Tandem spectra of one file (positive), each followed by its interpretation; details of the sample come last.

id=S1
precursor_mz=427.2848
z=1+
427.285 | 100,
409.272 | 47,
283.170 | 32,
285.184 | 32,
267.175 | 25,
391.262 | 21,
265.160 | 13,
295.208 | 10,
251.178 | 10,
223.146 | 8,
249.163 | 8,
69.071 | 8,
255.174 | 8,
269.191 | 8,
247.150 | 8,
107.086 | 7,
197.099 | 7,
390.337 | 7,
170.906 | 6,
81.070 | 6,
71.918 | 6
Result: Ion formula C27H39O4+; adduct and structure open. Class: Steroids and steroid derivatives. RT = 6.2 min

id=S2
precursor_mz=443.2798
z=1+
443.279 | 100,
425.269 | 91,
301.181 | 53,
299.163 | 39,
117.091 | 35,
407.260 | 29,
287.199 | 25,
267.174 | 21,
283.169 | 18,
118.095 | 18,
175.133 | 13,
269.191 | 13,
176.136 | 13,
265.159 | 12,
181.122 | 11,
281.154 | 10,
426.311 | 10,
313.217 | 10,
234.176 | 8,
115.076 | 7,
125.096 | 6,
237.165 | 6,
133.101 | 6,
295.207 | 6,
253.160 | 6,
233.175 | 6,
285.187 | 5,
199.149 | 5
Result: Ion formula C27H39O5+; adduct and structure open. RT = 6.2 min

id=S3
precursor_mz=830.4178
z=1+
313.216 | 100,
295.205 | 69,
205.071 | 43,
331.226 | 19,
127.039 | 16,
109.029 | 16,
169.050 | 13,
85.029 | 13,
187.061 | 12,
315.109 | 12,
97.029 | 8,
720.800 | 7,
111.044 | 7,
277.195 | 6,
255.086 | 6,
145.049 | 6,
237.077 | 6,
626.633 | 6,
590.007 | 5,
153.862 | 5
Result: C40H64NO17+; most likely C40H60O17 as [M+NH4]+. No structure assigned. Class: Steroids and steroid derivatives. RT = 6.2 min

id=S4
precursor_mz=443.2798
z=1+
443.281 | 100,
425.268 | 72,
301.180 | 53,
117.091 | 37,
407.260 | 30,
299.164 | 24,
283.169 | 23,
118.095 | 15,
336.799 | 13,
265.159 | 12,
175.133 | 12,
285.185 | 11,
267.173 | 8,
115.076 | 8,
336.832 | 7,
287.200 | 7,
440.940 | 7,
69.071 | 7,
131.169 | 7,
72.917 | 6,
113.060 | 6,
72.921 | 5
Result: Ion formula C27H39O5+; adduct and structure open. RT = 6.2 min

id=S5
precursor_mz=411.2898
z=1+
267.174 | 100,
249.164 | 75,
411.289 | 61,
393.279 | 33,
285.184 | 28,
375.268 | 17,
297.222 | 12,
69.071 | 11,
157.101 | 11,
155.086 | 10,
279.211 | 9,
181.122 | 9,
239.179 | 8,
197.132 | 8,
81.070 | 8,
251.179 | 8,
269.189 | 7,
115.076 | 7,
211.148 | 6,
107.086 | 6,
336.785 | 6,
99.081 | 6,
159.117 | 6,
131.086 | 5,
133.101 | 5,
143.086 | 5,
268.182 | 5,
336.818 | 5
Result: Ion formula C27H39O3+; adduct and structure open. RT = 6.2 min

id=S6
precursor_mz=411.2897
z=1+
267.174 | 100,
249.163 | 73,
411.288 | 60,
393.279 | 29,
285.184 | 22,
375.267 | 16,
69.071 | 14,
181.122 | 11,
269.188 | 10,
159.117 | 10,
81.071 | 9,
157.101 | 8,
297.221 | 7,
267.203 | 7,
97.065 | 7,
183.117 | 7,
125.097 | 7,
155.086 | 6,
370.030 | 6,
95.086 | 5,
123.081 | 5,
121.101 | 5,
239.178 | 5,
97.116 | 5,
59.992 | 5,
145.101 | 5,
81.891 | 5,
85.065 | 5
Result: Ion formula C27H39O3+; adduct and structure open. Class: Steroids and steroid derivatives. RT = 6.3 min

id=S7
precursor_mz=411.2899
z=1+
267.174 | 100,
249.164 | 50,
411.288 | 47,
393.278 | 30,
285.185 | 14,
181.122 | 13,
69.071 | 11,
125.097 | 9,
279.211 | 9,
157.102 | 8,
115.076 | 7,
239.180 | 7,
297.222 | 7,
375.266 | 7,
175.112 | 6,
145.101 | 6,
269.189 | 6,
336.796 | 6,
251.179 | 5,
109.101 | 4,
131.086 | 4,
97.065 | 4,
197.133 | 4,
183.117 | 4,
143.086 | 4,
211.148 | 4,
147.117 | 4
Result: Ion formula C27H39O3+; adduct and structure open. Class: Steroids and steroid derivatives. RT = 6.3 min

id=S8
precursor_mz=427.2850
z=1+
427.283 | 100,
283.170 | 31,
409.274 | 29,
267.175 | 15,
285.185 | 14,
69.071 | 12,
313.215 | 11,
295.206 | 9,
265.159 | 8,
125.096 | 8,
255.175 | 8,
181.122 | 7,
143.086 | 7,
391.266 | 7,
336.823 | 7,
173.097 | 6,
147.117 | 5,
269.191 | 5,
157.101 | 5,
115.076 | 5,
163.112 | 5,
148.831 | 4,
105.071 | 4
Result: Ion formula C27H39O4+; adduct and structure open. RT = 6.3 min

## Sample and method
Species: Beaucarnea recurvata
Instrument: Orbitrap Fusion
Setting: botanical garden, adult live plants
Material: leaf
Title: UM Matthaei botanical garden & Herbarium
